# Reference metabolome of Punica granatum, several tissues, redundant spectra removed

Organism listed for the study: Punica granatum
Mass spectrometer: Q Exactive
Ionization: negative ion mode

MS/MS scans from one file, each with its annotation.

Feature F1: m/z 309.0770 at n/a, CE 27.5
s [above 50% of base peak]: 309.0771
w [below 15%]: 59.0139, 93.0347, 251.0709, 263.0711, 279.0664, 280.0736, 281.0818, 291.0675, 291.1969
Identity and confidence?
Composition C18H13O5-; not identified further. Confidence 1.00.
Peaks: m/z 309.0771 C18H13O5- (precursor) | m/z 291.0675 C18H11O4- (loss of H2O) | m/z 281.0818 C17H13O4- (loss of CO) | m/z 280.0736 C17H12O4-• | m/z 279.0664 C17H11O4- (loss of CH2O) | m/z 263.0711 C17H11O3- (loss of CH2O2) | m/z 251.0709 C16H11O3- (loss of C2H2O2) | m/z 93.0347 C6H5O- | m/z 59.0139 C2H3O2-

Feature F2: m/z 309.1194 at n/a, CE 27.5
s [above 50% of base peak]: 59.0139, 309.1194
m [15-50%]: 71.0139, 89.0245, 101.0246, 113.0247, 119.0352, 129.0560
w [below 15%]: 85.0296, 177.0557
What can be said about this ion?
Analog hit: Trehalose | OCC1OC(OC2OC(CO)C(O)C(O)C2O)C(O)C(O)C1O | [M-H]- | delta -31.9898 | -O2. Ion C12H21O9-, neutral C12H22O9. Most simply two oxygens fewer, position undetermined. The formula is firmer than the structure.
Peaks: m/z 309.1194 C12H21O9- (precursor) | m/z 129.0560 C6H9O3- | m/z 119.0352 C4H7O4- | m/z 113.0247 C5H5O3- | m/z 101.0246 C4H5O3- | m/z 89.0245 C3H5O3- | m/z 85.0296 C4H5O2- | m/z 71.0139 C3H3O2- | m/z 59.0139 C2H3O2-

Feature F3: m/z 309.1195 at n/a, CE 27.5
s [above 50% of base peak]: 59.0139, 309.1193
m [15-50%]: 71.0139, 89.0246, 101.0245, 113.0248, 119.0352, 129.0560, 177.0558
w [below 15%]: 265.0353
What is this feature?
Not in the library, but it fragments like Trehalose (OCC1OC(OC2OC(CO)C(O)C(O)C2O)C(O)C(O)C1O) offset by -31.9898 = -O2. So [M-H]- of C12H22O9. Most simply two oxygens fewer, position undetermined. Treat the relationship as a lead only.
Peaks: m/z 309.1193 C12H21O9- (precursor) | m/z 129.0560 C6H9O3- | m/z 119.0352 C4H7O4- | m/z 113.0248 C5H5O3- | m/z 101.0245 C4H5O3- | m/z 89.0246 C3H5O3- | m/z 71.0139 C3H3O2- | m/z 59.0139 C2H3O2-

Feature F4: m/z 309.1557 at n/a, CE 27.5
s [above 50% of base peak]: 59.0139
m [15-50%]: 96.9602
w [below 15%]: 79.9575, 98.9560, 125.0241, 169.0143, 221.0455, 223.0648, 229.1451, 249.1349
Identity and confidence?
Composition C13H25O8-; not identified further. Confidence 1.00.
Peaks: m/z 249.1349 C11H21O6- (loss of C2H4O2) | m/z 229.1451 C12H21O4- (loss of CH4O4) | m/z 169.0143 C7H5O5- | m/z 125.0241 C6H5O3- | m/z 59.0139 C2H3O2-

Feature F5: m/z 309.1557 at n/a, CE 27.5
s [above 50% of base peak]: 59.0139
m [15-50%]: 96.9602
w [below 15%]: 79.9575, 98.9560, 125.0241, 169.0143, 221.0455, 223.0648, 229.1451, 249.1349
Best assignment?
Composition C13H25O8-; not identified further. Confidence 1.00.
Peaks: m/z 249.1349 C11H21O6- (loss of C2H4O2) | m/z 229.1451 C12H21O4- (loss of CH4O4) | m/z 169.0143 C7H5O5- | m/z 125.0241 C6H5O3- | m/z 59.0139 C2H3O2-

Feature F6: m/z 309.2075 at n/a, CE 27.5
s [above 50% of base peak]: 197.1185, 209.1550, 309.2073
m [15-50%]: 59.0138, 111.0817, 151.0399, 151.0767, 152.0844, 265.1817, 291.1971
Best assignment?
Composition C18H29O4-; not identified further. Confidence 1.00.
Peaks: m/z 309.2073 C18H29O4- (precursor) | m/z 291.1971 C18H27O3- (loss of H2O) | m/z 265.1817 C16H25O3- (loss of C2H4O) | m/z 209.1550 C13H21O2- | m/z 197.1185 C11H17O3- | m/z 152.0844 C9H12O2-• | m/z 151.0767 C9H11O2- | m/z 151.0399 C8H7O3- | m/z 111.0817 C7H11O- | m/z 59.0138 C2H3O2-

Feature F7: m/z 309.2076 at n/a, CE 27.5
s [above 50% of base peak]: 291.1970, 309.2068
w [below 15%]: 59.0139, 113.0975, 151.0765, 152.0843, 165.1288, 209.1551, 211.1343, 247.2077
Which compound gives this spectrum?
Composition C18H29O4-; not identified further. Confidence 1.00.
Peaks: m/z 309.2068 C18H29O4- (precursor) | m/z 291.1970 C18H27O3- (loss of H2O) | m/z 247.2077 C17H27O- (loss of CH2O3) | m/z 211.1343 C12H19O3- (loss of C6H10O) | m/z 209.1551 C13H21O2- | m/z 165.1288 C11H17O- | m/z 152.0843 C9H12O2-• | m/z 151.0765 C9H11O2- | m/z 113.0975 C7H13O- | m/z 59.0139 C2H3O2-

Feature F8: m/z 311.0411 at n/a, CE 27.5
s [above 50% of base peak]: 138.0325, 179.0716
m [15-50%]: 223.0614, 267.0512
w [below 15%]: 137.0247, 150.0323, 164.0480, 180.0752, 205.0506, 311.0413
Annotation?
Likely formula C13H12O9 ([M-H]-, ion C13H11O9-). Confidence 1.00.
Peaks: m/z 311.0413 C13H11O9- (precursor) | m/z 267.0512 C12H11O7- (loss of CO2) | m/z 223.0614 C11H11O5- (loss of C2O4) | m/z 205.0506 C11H9O4- | m/z 179.0716 C10H11O3- | m/z 138.0325 C7H6O3-• | m/z 137.0247 C7H5O3-
